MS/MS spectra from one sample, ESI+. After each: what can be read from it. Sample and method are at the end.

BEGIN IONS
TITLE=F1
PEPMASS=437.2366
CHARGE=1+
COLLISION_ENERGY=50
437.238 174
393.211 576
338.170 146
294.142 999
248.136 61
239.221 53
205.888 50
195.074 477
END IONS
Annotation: Ion C19H34N4NaO6+, likely [M+Na]+ of C19H34N4O6; structure open. Class: Polypeptides. It comes off at 5.5 min.
Annotated peaks: 195.074 C7H12N2NaO3+; 239.221 C11H28N4Na+; 248.136 C11H19N3NaO2+; 294.142 C12H21N3NaO4+; 338.170 C16H24N3O5+ loss of C3H10NNaO; 393.211 C17H30N4NaO5+ loss of C2H4O; 437.238 C19H34N4NaO6+ (precursor)
Possible structures for C19H34N4O6 [M+Na]+ (probability): 12% CC(C)C(NC(=O)C(NC(=O)C1CCCN1C(=O)C(N)C(C)O)C(C)C)C(=O)O (in silico); 4% CC(C)C(N)C(=O)N1CCCC1C(=O)NC(C(=O)NC(C(=O)O)C(C)C)C(C)O (in silico); 84% not listed

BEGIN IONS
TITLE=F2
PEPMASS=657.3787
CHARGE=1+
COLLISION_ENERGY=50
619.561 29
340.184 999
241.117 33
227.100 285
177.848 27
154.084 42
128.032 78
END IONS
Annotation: The ion is C28H54N6NaO10+. It comes off at 5.5 min.
Annotated peaks: 128.032 C3H7NNaO3+; 154.084 C6H13NNaO2+; 227.100 C8H16N2NaO4+; 340.184 C14H27N3NaO5+

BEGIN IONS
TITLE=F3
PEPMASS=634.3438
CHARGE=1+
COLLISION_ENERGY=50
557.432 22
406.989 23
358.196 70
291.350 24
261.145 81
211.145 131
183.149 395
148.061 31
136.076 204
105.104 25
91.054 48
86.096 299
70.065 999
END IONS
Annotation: Ion C31H48N5O9+, likely [M+H]+ of C31H47N5O9; structure open. Class: Polypeptides. It comes off at 5.5 min.
Annotated peaks: 70.065 C4H8N+; 86.096 C5H12N+; 91.054 C7H7+; 136.076 C8H10NO+; 183.149 C10H19N2O+; 211.145 C11H19N2O2+; 358.196 C16H28N3O6+

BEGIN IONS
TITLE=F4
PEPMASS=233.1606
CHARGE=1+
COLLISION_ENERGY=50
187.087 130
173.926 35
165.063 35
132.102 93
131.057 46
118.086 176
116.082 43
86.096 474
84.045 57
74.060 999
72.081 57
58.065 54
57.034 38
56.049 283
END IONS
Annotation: The ion is C9H21N4O3+. It comes off at 5.6 min.
Annotated peaks: 56.049 C3H6N+; 58.065 C3H8N+; 72.081 C4H10N+; 74.060 C3H8NO+; 84.045 C4H6NO+; 86.096 C5H12N+; 116.082 C4H10N3O+; 118.086 C5H12NO2+; 132.102 C6H14NO2+

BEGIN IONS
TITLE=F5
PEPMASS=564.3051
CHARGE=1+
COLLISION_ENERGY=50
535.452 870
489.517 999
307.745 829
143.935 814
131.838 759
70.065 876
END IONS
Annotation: Unknown. It comes off at 5.6 min.

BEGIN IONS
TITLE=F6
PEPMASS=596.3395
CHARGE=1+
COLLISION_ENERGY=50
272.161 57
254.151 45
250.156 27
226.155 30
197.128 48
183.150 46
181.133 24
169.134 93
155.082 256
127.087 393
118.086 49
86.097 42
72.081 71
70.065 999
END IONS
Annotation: The ion is C27H46N7O8+. Class: Polypeptides. It comes off at 5.6 min.
Annotated peaks: 70.065 C4H8N+; 72.081 C4H10N+; 86.097 C5H12N+; 118.086 C5H12NO2+; 127.087 C6H11N2O+; 155.082 C7H11N2O2+; 169.134 C9H17N2O+; 183.150 C10H19N2O+; 197.128 C10H17N2O2+; 272.161 C13H18N7+

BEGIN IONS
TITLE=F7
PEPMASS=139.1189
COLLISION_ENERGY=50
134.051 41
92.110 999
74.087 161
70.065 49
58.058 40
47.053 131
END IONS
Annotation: No confident match or formula. It comes off at 5.6 min.

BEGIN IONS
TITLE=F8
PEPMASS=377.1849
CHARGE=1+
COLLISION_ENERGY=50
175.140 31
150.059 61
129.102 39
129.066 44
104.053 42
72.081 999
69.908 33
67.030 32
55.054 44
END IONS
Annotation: Ion C15H29N4O5S+, likely [M+H]+ of C15H28N4O5S; structure open. Class: Polypeptides. It comes off at 5.7 min.
Annotated peaks: 55.054 C4H7+; 72.081 C4H10N+; 104.053 C4H10NS+; 129.066 C5H9N2O2+; 150.059 C5H12NO2S+

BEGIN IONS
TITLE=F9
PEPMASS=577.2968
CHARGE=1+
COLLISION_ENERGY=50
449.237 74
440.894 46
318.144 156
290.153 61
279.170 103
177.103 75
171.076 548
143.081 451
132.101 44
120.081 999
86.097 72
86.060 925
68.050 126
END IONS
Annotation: Ion C27H41N6O8+, likely [M+H]+ of C27H40N6O8; structure open. Class: Carboxylic acids and derivatives. It comes off at 5.9 min.
Annotated peaks: 68.050 C4H6N+; 86.060 C4H8NO+; 86.097 C5H12N+; 120.081 C8H10N+; 132.101 C6H14NO2+; 143.081 C6H11N2O2+; 171.076 C7H11N2O3+; 177.103 C10H13N2O+; 279.170 C15H23N2O3+; 318.144 C16H20N3O4+

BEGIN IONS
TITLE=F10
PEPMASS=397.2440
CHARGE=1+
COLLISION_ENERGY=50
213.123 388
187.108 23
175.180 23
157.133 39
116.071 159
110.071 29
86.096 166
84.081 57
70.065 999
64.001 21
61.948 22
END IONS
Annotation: Ion C19H33N4O5+, likely [M+H]+ of C19H32N4O5; structure open. Class: Polypeptides. It comes off at 6.0 min.
Annotated peaks: 70.065 C4H8N+; 84.081 C5H10N+; 86.096 C5H12N+; 116.071 C5H10NO2+; 213.123 C10H17N2O3+
Possible structures for C19H32N4O5 [M+H]+ (probability): 5% CC(C)CC(N)C(=O)NC(C)C(=O)N1CCCC1C(=O)N1CCCC1C(=O)O (in silico); 4% CC(C)CC(NC(=O)C(C)N)C(=O)N1CCCC1C(=O)N1CCCC1C(=O)O (in silico); 4% CCC(C)C(NC(=O)C(C)N)C(=O)N1CCCC1C(=O)N1CCCC1C(=O)O (in silico); 3% CCC(C)C(N)C(=O)NC(C)C(=O)N1CCCC1C(=O)N1CCCC1C(=O)O (in silico); 84% not listed

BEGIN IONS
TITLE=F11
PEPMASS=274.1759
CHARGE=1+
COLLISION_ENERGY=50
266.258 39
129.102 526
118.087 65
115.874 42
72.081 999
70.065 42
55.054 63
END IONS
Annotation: Ion C12H24N3O4+, likely [M+H]+ of C12H23N3O4; structure open. It comes off at 6.0 min.
Annotated peaks: 55.054 C4H7+; 70.065 C4H8N+; 72.081 C4H10N+; 118.087 C5H12NO2+; 129.102 C6H13N2O+
Possible structures for C12H23N3O4 [M+H]+ (probability): 45% Gly-Val-Val, CC(C)C(NC(=O)C(NC(=O)CN)C(C)C)C(=O)O; 5% Val-Gly-Val, CC(C)C(N)C(=O)NCC(=O)NC(C(=O)O)C(C)C; 50% not listed

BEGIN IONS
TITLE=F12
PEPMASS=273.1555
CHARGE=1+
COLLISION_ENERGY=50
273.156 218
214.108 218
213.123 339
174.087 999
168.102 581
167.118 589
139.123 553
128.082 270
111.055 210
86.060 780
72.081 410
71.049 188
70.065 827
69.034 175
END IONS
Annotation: Ion C11H21N4O4+, likely [M+H]+ of C11H20N4O4; structure open. Class: Carboxylic acids and derivatives. It comes off at 6.0 min.
Annotated peaks: 69.034 C4H5O+; 70.065 C4H8N+; 71.049 C4H7O+; 72.081 C4H10N+; 86.060 C4H8NO+; 111.055 C5H7N2O+; 128.082 C5H10N3O+; 139.123 C8H15N2+; 167.118 C9H15N2O+; 168.102 C9H14NO2+; 174.087 C6H12N3O3+ loss of C5H9NO; 213.123 C10H17N2O3+ loss of CH4N2O; 214.108 C10H16NO4+ loss of CH5N3; 273.156 C11H21N4O4+ (precursor)

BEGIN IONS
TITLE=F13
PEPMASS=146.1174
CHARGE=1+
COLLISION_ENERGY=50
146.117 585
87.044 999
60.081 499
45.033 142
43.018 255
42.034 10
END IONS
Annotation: The ion is C7H16NO2+. It comes off at 6.0 min.
Annotated peaks: 43.018 C2H3O+; 45.033 C2H5O+; 60.081 C3H10N+ loss of C4H6O2; 87.044 C4H7O2+ loss of C3H9N; 146.117 C7H16NO2+ (precursor)

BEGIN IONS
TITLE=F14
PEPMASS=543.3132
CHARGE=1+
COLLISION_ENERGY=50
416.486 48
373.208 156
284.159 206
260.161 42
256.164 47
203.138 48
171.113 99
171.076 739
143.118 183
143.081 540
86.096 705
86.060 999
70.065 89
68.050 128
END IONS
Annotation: Ion C24H43N6O8+, likely [M+H]+ of C24H42N6O8; structure open. Class: Carboxylic acids and derivatives. It comes off at 6.0 min.
Annotated peaks: 68.050 C4H6N+; 70.065 C4H8N+; 86.060 C4H8NO+; 86.096 C5H12N+; 143.081 C6H11N2O2+; 143.118 C7H15N2O+; 171.076 C7H11N2O3+; 171.113 C8H15N2O2+; 203.138 C9H19N2O3+; 260.161 C11H22N3O4+; 284.159 C13H22N3O4+; 373.208 C16H29N4O6+

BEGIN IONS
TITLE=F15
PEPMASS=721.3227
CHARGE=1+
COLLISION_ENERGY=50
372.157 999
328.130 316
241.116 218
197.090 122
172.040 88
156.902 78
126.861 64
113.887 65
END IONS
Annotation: The ion is C28H54N6NaO10S2+. Class: Carboxylic acids and derivatives. It comes off at 6.0 min.

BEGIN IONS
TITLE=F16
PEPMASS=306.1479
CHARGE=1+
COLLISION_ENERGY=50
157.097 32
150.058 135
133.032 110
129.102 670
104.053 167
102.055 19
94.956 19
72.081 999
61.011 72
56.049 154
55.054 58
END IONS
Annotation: Ion C12H24N3O4S+, likely [M+H]+ of C12H23N3O4S; structure open. Class: Carboxylic acids and derivatives. It comes off at 6.1 min.
Annotated peaks: 55.054 C4H7+; 56.049 C3H6N+; 61.011 C2H5S+; 72.081 C4H10N+; 104.053 C4H10NS+; 129.102 C6H13N2O+; 133.032 C5H9O2S+; 150.058 C5H12NO2S+
Possible structures for C12H23N3O4S [M+H]+ (probability): 23% Val-Gly-Met, CSCCC(NC(=O)CNC(=O)C(N)C(C)C)C(=O)O; 10% Gly-Val-Met, CSCCC(NC(=O)C(NC(=O)CN)C(C)C)C(=O)O; 67% not listed

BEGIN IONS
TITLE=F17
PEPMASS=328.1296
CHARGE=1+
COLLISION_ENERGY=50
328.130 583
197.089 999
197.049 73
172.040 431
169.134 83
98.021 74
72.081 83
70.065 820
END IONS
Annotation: Ion C12H23N3NaO4S+, likely [M+Na]+ of C12H23N3O4S; structure open. Class: Carboxylic acids and derivatives. It comes off at 6.1 min.
Annotated peaks: 70.065 C4H8N+; 72.081 C4H10N+; 98.021 C2H5NNaO2+; 169.134 C9H17N2O+; 197.089 C7H14N2NaO3+; 328.130 C12H23N3NaO4S+ (precursor)
Possible structures for C12H23N3O4S [M+Na]+ (probability): 14% Gly-Val-Met, CSCCC(NC(=O)C(NC(=O)CN)C(C)C)C(=O)O; 3% Val-Gly-Met, CSCCC(NC(=O)CNC(=O)C(N)C(C)C)C(=O)O; 83% not listed

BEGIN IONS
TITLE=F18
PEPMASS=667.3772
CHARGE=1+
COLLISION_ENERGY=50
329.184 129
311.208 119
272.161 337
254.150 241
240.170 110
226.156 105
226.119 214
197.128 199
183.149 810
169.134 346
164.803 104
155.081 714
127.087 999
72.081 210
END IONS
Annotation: The ion is C30H51N8O9+. Class: Polypeptides. It comes off at 6.1 min.
Annotated peaks: 72.081 C4H10N+; 127.087 C6H11N2O+; 155.081 C7H11N2O2+; 169.134 C9H17N2O+; 183.149 C10H19N2O+; 197.128 C10H17N2O2+; 226.119 C10H16N3O3+; 254.150 C12H20N3O3+; 311.208 C15H27N4O3+; 329.184 C15H21N8O+

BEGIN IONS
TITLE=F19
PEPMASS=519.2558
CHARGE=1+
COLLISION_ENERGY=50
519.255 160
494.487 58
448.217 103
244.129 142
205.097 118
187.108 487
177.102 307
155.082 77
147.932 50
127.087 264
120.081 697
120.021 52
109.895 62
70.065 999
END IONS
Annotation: Ion C24H35N6O7+, likely [M+H]+ of C24H34N6O7; structure open. Class: Polypeptides. It comes off at 6.1 min.
Annotated peaks: 70.065 C4H8N+; 120.081 C8H10N+; 127.087 C6H11N2O+; 155.082 C7H11N2O2+; 177.102 C10H13N2O+; 187.108 C8H15N2O3+; 205.097 C11H13N2O2+; 244.129 C10H18N3O4+; 519.255 C24H35N6O7+ (precursor)

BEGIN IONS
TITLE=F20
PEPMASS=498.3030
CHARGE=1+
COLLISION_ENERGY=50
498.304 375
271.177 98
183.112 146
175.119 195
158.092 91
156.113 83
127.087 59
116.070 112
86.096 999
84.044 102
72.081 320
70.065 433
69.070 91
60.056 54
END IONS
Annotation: The ion is C22H40N7O6+. Class: Polypeptides. It comes off at 6.2 min.
Annotated peaks: 69.070 C5H9+; 70.065 C4H8N+; 72.081 C4H10N+; 84.044 C4H6NO+; 86.096 C5H12N+; 116.070 C5H10NO2+; 127.087 C6H11N2O+; 156.113 C7H14N3O+; 158.092 C6H12N3O2+; 175.119 C6H15N4O2+; 183.112 C9H15N2O2+; 271.177 C12H23N4O3+; 498.304 C22H40N7O6+ (precursor)

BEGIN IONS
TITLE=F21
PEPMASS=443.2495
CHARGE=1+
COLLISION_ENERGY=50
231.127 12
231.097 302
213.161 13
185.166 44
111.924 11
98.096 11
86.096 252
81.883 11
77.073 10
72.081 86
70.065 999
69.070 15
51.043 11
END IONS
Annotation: Ion C20H35N4O7+, likely [M+H]+ of C20H34N4O7; structure open. It comes off at 6.2 min.
Annotated peaks: 70.065 C4H8N+; 72.081 C4H10N+; 86.096 C5H12N+; 185.166 C10H21N2O+; 231.097 C9H15N2O5+
Possible structures for C20H34N4O7 [M+H]+ (probability): 8% CCC(C)C(N)C(=O)NC(C(=O)N1CCCC1C(=O)NC(CC(=O)O)C(=O)O)C(C)C (in silico); 3% CCC(C)C(NC(=O)C(N)C(C)C)C(=O)N1CCCC1C(=O)NC(CC(=O)O)C(=O)O (in silico); 89% not listed

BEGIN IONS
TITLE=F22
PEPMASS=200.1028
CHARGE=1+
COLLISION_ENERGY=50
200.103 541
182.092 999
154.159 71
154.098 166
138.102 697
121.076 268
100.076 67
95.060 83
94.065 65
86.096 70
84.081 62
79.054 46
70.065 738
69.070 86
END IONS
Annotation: Ion C8H14N3O3+, likely [M+H]+ of C8H13N3O3; structure open. Class: Carboxylic acids and derivatives. It comes off at 6.2 min.
Annotated peaks: 69.070 C5H9+; 70.065 C4H8N+; 79.054 C6H7+; 84.081 C5H10N+; 86.096 C5H12N+; 94.065 C6H8N+; 95.060 C5H7N2+; 100.076 C5H10NO+; 121.076 C7H9N2+ loss of CH5NO3; 138.102 C7H12N3+ loss of CH2O3; 154.098 C7H12N3O+ loss of CH2O2; 182.092 C8H12N3O2+ loss of H2O; 200.103 C8H14N3O3+ (precursor)

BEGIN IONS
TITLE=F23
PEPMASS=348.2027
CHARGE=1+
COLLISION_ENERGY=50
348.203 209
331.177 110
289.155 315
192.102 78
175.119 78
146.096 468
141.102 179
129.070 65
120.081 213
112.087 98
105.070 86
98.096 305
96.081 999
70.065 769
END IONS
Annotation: The ion is C17H26N5O3+. Class: Carboxylic acids and derivatives. It comes off at 6.2 min.
Annotated peaks: 70.065 C4H8N+; 96.081 C6H10N+; 98.096 C6H12N+; 105.070 C8H9+; 112.087 C5H10N3+; 120.081 C8H10N+; 129.070 C10H9+; 141.102 C7H13N2O+; 146.096 C10H12N+; 175.119 C6H15N4O2+; 192.102 C11H14NO2+; 289.155 C16H21N2O3+ loss of CH5N3; 331.177 C17H23N4O3+ loss of NH3; 348.203 C17H26N5O3+ (precursor)

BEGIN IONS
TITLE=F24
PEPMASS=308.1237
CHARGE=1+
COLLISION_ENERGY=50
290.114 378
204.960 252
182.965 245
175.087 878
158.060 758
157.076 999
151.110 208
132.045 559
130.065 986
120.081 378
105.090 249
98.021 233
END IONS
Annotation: Ion C14H18N3O5+, likely [M+H]+ of C14H17N3O5; structure open. Class: Carboxylic acids and derivatives. It comes off at 6.2 min.
Annotated peaks: 105.090 C5H13O2+; 120.081 C8H10N+; 130.065 C9H8N+; 132.045 C8H6NO+; 151.110 C8H13N3+•; 157.076 C10H9N2+; 158.060 C10H8NO+; 175.087 C10H11N2O+
Possible structures for C14H17N3O5 [M+H]+ (probability): 13% NC(CC1C(=O)Nc2ccccc21)C(=O)NC(CO)C(=O)O (in silico); 87% not listed

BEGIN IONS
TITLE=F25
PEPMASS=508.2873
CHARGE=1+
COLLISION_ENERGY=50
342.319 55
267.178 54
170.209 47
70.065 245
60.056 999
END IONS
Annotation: C29H36F2N5O+ fits the precursor and fragments; [M+H]+ of C29H35F2N5O. Structure not assigned. It comes off at 6.3 min.
Annotated peaks: 70.065 C4H8N+

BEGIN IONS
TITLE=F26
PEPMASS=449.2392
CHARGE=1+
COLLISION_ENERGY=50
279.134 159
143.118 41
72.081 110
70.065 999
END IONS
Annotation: Ion C22H33N4O6+, likely [M+H]+ of C22H32N4O6; structure open. Class: Polypeptides. It comes off at 6.3 min.
Annotated peaks: 70.065 C4H8N+; 72.081 C4H10N+; 143.118 C7H15N2O+; 279.134 C14H19N2O4+
Possible structures for C22H32N4O6 [M+H]+ (probability): 10% CC(N)C(=O)NC(C(=O)N1CCCC1C(=O)NC(Cc1ccc(O)cc1)C(=O)O)C(C)C (in silico); 90% not listed

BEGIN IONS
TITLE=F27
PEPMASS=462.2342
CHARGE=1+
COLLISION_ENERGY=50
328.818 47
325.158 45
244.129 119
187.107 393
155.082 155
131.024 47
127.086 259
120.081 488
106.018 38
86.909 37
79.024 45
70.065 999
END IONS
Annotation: Ion C22H32N5O6+, likely [M+H]+ of C22H31N5O6; structure open. Class: Polypeptides. It comes off at 6.3 min.
Annotated peaks: 70.065 C4H8N+; 120.081 C8H10N+; 127.086 C6H11N2O+; 155.082 C7H11N2O2+; 187.107 C8H15N2O3+; 244.129 C10H18N3O4+
Possible structures for C22H31N5O6 [M+H]+ (probability): 14% CC(NC(=O)C1CCCN1C(=O)CNC(=O)C(C)NC(=O)C(N)Cc1ccccc1)C(=O)O (in silico); 7% CC(N)C(=O)NC(Cc1ccccc1)C(=O)NCC(=O)N1CCCC1C(=O)NC(C)C(=O)O (in silico); 79% not listed

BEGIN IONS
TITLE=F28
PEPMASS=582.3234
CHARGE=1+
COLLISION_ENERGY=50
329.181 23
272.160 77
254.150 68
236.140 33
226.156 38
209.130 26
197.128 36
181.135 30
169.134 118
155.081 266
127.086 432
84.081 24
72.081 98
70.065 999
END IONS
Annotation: The ion is C26H44N7O8+. It comes off at 6.4 min.
Annotated peaks: 70.065 C4H8N+; 72.081 C4H10N+; 127.086 C6H11N2O+; 155.081 C7H11N2O2+; 169.134 C9H17N2O+; 254.150 C12H20N3O3+; 272.160 C12H22N3O4+

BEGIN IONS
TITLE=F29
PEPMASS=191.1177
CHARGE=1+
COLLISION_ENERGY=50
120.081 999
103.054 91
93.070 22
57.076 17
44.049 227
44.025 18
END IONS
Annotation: The ion is C11H15N2O+. It comes off at 6.4 min.
Annotated peaks: 44.049 C2H6N+; 103.054 C8H7+ loss of C3H8N2O; 120.081 C8H10N+ loss of C3H5NO

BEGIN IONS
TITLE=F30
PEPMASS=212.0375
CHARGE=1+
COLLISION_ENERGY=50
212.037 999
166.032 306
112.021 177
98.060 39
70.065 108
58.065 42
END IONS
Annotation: Ion C9H10NO3S+, likely [M+H]+ of C9H9NO3S; structure open. It comes off at 6.4 min.
Annotated peaks: 98.060 C5H8NO+; 112.021 C5H6NS+; 166.032 C8H8NOS+ loss of CH2O2; 212.037 C9H10NO3S+ (precursor)

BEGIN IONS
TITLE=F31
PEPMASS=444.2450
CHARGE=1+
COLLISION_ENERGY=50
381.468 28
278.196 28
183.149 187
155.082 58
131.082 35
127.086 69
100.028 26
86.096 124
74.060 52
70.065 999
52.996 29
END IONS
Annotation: Ion C19H34N5O7+, likely [M+H]+ of C19H33N5O7; structure open. Class: Polypeptides. It comes off at 6.4 min.
Annotated peaks: 70.065 C4H8N+; 74.060 C3H8NO+; 86.096 C5H12N+; 127.086 C6H11N2O+; 155.082 C7H11N2O2+; 183.149 C10H19N2O+

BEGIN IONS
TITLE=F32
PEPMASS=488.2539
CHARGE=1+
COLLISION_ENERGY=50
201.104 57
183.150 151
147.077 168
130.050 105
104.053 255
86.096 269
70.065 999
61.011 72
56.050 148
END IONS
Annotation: The ion is C21H38N5O6S+. Class: Polypeptides. It comes off at 6.4 min.
Annotated peaks: 56.050 C3H6N+; 61.011 C2H5S+; 70.065 C4H8N+; 86.096 C5H12N+; 104.053 C4H10NS+; 130.050 C5H8NO3+; 147.077 C5H11N2O3+; 183.150 C10H19N2O+

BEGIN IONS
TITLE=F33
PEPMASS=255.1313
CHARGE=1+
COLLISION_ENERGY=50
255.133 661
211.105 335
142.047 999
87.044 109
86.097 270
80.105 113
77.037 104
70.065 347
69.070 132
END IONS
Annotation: Ion C10H20N2NaO4+, likely [M+Na]+ of C10H20N2O4; structure open. Class: Carboxylic acids and derivatives. It comes off at 6.5 min.
Annotated peaks: 69.070 C5H9+; 70.065 C4H8N+; 86.097 C5H12N+; 87.044 C4H7O2+; 142.047 C4H9NNaO3+; 211.105 C8H16N2NaO3+ loss of C2H4O; 255.133 C10H20N2NaO4+ (precursor)
Possible structures for C10H20N2O4 [M+Na]+ (probability): 7% Ile-Thr, CCC(C)C(N)C(=O)NC(C(=O)O)C(C)O; 4% Thr-Ile, CCC(C)C(NC(=O)C(N)C(C)O)C(=O)O; 3% Threonylleucine, CC(C)CC(NC(=O)C(N)C(C)O)C(=O)O; 86% not listed

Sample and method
Instrument: Thermo Orbitrap Exploris 240
Run type: pooled QC
Sample metadata: material: Bacterial cells
Project: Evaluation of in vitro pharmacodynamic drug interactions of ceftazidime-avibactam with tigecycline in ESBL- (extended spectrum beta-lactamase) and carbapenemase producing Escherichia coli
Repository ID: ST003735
